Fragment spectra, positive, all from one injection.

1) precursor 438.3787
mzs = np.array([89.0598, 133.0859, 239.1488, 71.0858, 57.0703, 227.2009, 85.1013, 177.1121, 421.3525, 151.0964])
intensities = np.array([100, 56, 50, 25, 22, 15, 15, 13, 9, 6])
label = ["", "", "C10H23O6+ loss of C13H29N", "C5H11+", "C4H9+", "C14H27O2+", "C6H13+", "", "C23H49O6+ loss of NH3", "C6H15O4+"]
Annotation: Likely formula C23H48O6 ([M+NH4]+, ion C23H52NO6+). Confidence 0.90. Observed at 2.7 min.
Candidates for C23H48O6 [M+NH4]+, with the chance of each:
  2-[2-[2-[2-(2-tridecoxyethoxy)ethoxy]ethoxy]ethoxy]ethanol, CCCCCCCCCCCCCOCCOCCOCCOCCOCCO (0.30)
  CCCCCCCCCCCC(C)OCCOCCOCCOCCOCCO (in silico) (0.07)
  none of these (0.63)

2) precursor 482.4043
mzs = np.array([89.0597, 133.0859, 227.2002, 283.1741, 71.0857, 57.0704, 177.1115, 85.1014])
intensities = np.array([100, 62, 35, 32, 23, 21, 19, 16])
label = ["", "", "C14H27O2+", "C12H27O7+ loss of C13H29N", "C5H11+", "C4H9+", "", "C6H13+"]
Annotation: Likely formula C25H52O7 ([M+NH4]+, ion C25H56NO7+). Confidence 0.91. Observed at 2.7 min.
Candidates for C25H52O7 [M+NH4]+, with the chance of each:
  CCCCCCCCCCCCCOCCOCCOCCOCCOCCOCCO (0.30)
  CC(C)CCCCCCCCCCOCCOCCOCCOCCOCCOCCO (0.09)
  none of these (0.61)

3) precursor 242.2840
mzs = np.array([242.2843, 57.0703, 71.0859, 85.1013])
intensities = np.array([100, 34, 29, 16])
label = ["C16H36N+ precursor", "C4H9+ loss of C12H27N", "C5H11+ loss of C11H25N", "C6H13+ loss of C10H23N"]
Annotation: Composition C16H36N+; not identified further. Confidence 1.00. Observed at 3.1 min.

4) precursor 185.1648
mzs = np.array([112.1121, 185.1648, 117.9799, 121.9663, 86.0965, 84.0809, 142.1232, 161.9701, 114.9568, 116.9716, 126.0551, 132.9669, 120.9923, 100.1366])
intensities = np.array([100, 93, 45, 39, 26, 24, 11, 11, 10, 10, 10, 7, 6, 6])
label = ["C7H14N+ loss of C3H7NO", "C10H21N2O+ precursor", "", "", "C5H12N+ loss of C5H9NO", "C5H10N+ loss of C5H11NO", "C8H16NO+ loss of C2H5N", "", "", "", "", "", "", ""]
Annotation: Composition C10H21N2O+; not identified further. Confidence 0.99. Observed at 3.2 min.

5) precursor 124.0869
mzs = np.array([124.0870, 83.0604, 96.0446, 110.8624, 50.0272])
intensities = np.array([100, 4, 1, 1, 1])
label = ["C6H10N3+ precursor", "C4H7N2+ loss of C2H3N", "", "", ""]
Annotation: Composition C6H10N3+; not identified further. Confidence 0.99. Observed at 3.2 min.

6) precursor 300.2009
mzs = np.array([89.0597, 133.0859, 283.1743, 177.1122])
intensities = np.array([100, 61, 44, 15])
label = ["C4H9O2+ (piece *CCOCCO)", "C6H13O3+ (piece *CCOCCOCCO)", "C12H27O7+ loss of NH3", ""]
Annotation: C12H26O7, seen as [M+NH4]+; assigned to Hexaethylene glycol, OCCOCCOCCOCCOCCOCCO. Confidence 0.94. Observed at 3.4 min.
Candidates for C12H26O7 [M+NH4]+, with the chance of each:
  Hexaethylene glycol, OCCOCCOCCOCCOCCOCCO (0.94)
  none of these (0.06)

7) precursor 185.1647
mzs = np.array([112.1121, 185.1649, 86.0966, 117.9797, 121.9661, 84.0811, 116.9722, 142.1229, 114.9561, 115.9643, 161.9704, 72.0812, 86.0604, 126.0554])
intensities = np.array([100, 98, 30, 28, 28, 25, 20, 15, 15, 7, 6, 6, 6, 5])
label = ["C7H14N+ loss of C3H7NO", "C10H21N2O+ precursor", "C5H12N+ loss of C5H9NO", "", "", "C5H10N+ loss of C5H11NO", "", "C8H16NO+ loss of C2H5N", "", "", "", "C4H10N+ loss of C6H11NO", "C4H8NO+ loss of C6H13N", ""]
Annotation: Composition C10H21N2O+; not identified further. Confidence 0.99. Observed at 3.8 min.

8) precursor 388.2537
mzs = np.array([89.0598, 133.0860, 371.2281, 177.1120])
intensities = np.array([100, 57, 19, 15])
label = ["C4H9O2+ (piece *CCOCCO)", "C6H13O3+ (piece *CCOCCOCCO)", "C16H35O9+ loss of NH3", "C8H17O4+ (piece *CCOCCOCCOCCO)"]
Annotation: C16H34O9, seen as [M+NH4]+; assigned to Octaethylene glycol, OCCOCCOCCOCCOCCOCCOCCOCCO. Confidence 0.90. Observed at 4.1 min.
Candidates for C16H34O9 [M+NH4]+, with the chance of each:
  Octaethylene glycol, OCCOCCOCCOCCOCCOCCOCCOCCO (0.90)
  none of these (0.10)

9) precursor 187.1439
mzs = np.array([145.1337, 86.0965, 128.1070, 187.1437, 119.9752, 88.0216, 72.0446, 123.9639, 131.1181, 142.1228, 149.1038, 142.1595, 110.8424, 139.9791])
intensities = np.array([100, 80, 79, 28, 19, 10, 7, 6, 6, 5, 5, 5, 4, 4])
label = ["C7H17N2O+ loss of C2H2O", "C5H12N+ loss of C4H7NO2", "C7H14NO+ loss of C2H5NO", "C9H19N2O2+ precursor", "", "", "C3H6NO+ loss of C6H13NO", "", "C6H15N2O+ loss of C3H4O", "C8H16NO+ loss of CH3NO", "", "", "", ""]
Annotation: [M+H]+ of C9H18N2O2: N-(5-acetamidopentyl)acetamide, CC(=O)NCCCCCNC(C)=O, or an isomer much like it. Likely class: Carboxylic acids and derivatives. Confidence 0.98. Observed at 4.3 min.
Candidates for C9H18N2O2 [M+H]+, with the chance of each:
  N-(5-acetamidopentyl)acetamide, CC(=O)NCCCCCNC(C)=O (0.49)
  none of these (0.51)

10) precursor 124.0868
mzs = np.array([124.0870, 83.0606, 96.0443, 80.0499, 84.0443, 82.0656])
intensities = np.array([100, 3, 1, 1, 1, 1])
label = ["C6H10N3+ precursor", "C4H7N2+ loss of C2H3N", "", "C5H6N+ loss of CH4N2", "", "C5H8N+ loss of CH2N2"]
Annotation: Composition C6H10N3+; not identified further. Confidence 1.00. Observed at 4.4 min.

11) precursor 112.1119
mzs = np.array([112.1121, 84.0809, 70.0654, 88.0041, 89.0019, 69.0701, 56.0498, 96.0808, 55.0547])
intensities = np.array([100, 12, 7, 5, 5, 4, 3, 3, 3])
label = ["C7H14N+ precursor", "C5H10N+ loss of C2H4", "C4H8N+ loss of C3H6", "", "", "C5H9+ loss of C2H5N", "C3H6N+ loss of C4H8", "C6H10N+ loss of CH4", "C4H7+ loss of C3H7N"]
Annotation: Composition C7H14N+; not identified further. Confidence 1.00. Observed at 4.7 min.

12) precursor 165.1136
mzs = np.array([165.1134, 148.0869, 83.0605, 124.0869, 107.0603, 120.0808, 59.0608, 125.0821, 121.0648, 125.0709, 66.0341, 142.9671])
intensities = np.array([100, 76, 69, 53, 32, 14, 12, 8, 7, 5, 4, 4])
label = ["C8H13N4+ precursor", "C8H10N3+ loss of NH3", "C4H7N2+ loss of C4H6N2", "C6H10N3+ loss of C2H3N", "C6H7N2+ loss of C2H6N2", "", "C2H7N2+ loss of C6H6N2", "C5H9N4+ loss of C3H4", "", "", "C4H4N+ loss of C4H9N3", ""]
Annotation: Composition C8H13N4+; not identified further. Confidence 1.00. Observed at 5.9 min.

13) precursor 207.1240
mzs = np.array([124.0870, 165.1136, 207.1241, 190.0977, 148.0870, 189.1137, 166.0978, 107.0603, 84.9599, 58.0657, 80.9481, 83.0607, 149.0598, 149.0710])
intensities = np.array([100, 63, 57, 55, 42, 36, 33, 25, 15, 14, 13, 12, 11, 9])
label = ["C6H10N3+ loss of C4H5NO", "C8H13N4+ loss of C2H2O", "C10H15N4O+ precursor", "C10H12N3O+ loss of NH3", "C8H10N3+ loss of C2H5NO", "C10H13N4+ loss of H2O", "C8H12N3O+ loss of C2H3N", "C6H7N2+ loss of C4H8N2O", "", "C3H8N+ loss of C7H7N3O", "", "C4H7N2+ loss of C6H8N2O", "", "C8H9N2O+ loss of C2H6N2"]
Annotation: Composition C10H15N4O+; not identified further. Confidence 1.00. Observed at 5.9 min.

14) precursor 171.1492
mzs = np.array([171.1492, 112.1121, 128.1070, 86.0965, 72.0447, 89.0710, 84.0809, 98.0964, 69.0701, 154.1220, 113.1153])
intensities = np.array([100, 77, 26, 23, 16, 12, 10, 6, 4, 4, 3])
label = ["C9H19N2O+ precursor", "C7H14N+ loss of C2H5NO", "C7H14NO+ loss of C2H5N", "C5H12N+ loss of C4H7NO", "C3H6NO+ loss of C6H13N", "", "C5H10N+ loss of C4H9NO", "", "C5H9+ loss of C4H10N2O", "", ""]
Annotation: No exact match. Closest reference: a known compound, CCNCCCCCNC(C)=O ([M+H]+ 173.1648), shifted by -2.0157 (-H2). So [M+H]+ of C9H18N2O. Reads as two fewer hydrogens (one more ring or double bond). The scaffold is a hypothesis. Observed at 6.0 min.

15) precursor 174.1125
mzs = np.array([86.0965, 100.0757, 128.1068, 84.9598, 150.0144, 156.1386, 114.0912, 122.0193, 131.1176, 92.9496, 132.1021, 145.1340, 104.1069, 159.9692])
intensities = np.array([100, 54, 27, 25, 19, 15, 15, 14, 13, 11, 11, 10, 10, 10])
label = ["C5H12N+ loss of C3H4O3", "C5H10NO+ loss of C3H6O2", "C7H14NO+ loss of CH2O2", "", "", "", "C6H12NO+ loss of C2H4O2", "", "", "", "C6H14NO2+ loss of C2H2O", "", "C5H14NO+ loss of C3H2O2", ""]
Annotation: Likely formula C8H15NO3 ([M+H]+, ion C8H16NO3+). Confidence 0.96. Observed at 6.2 min.
Candidates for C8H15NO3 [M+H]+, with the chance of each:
  N-acetyl-l-leucine, CC(=O)NC(CC(C)C)C(=O)O (0.20)
  N-Acetyl-allo-isoleucine, CCC(C)C(NC(C)=O)C(=O)O (0.04)
  none of these (0.76)

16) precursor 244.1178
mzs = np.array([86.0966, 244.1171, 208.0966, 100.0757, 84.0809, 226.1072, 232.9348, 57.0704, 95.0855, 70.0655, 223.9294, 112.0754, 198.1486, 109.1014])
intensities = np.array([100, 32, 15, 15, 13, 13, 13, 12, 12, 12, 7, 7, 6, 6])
label = ["C5H12N+ loss of C6H6O5", "C11H18NO5+ precursor", "C11H14NO3+ loss of 2 H2O", "C5H10NO+ loss of C6H8O4", "C5H10N+ loss of C6H8O5", "C11H16NO4+ loss of H2O", "", "C4H9+ loss of C7H9NO5", "C7H11+ loss of C4H7NO5", "C4H8N+ loss of C7H10O5", "", "C6H10NO+ loss of C5H8O4", "", "C8H13+ loss of C3H5NO5"]
Annotation: Likely formula C11H17NO5 ([M+H]+, ion C11H18NO5+). Confidence 0.71. Observed at 6.2 min.

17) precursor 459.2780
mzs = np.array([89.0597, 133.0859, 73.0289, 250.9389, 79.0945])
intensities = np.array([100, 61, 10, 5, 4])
label = ["C4H9O2+ (piece *CCOCCO)", "C6H13O3+ (piece *CCOCCOCCO)", "C3H5O2+", "", ""]
Annotation: C20H42O11, seen as [M+H]+; assigned to decaethylene glycol, OCCOCCOCCOCCOCCOCCOCCOCCOCCOCCO. Likely class: Organooxygen compounds. Confidence 0.90. Observed at 7.0 min.
Candidates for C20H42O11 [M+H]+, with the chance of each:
  decaethylene glycol, OCCOCCOCCOCCOCCOCCOCCOCCOCCOCCO (0.90)
  none of these (0.10)

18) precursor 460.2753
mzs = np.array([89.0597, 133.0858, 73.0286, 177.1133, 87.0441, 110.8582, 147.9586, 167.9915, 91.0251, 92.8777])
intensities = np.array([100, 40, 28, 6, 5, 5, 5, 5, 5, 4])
label = ["C4H9O2+", "C6H13O3+", "C3H5O2+", "", "C4H7O2+", "", "", "", "", ""]
Annotation: Likely formula C19H38O11 ([M+NH4]+, ion C19H42NO11+). Confidence 0.94. Observed at 9.4 min.
Candidates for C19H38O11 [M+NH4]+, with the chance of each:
  O=COCCOCCOCCOCCOCCOCCOCCOCCOCCO (in silico) (0.21)
  none of these (0.79)

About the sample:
Instrument: Q Exactive
Study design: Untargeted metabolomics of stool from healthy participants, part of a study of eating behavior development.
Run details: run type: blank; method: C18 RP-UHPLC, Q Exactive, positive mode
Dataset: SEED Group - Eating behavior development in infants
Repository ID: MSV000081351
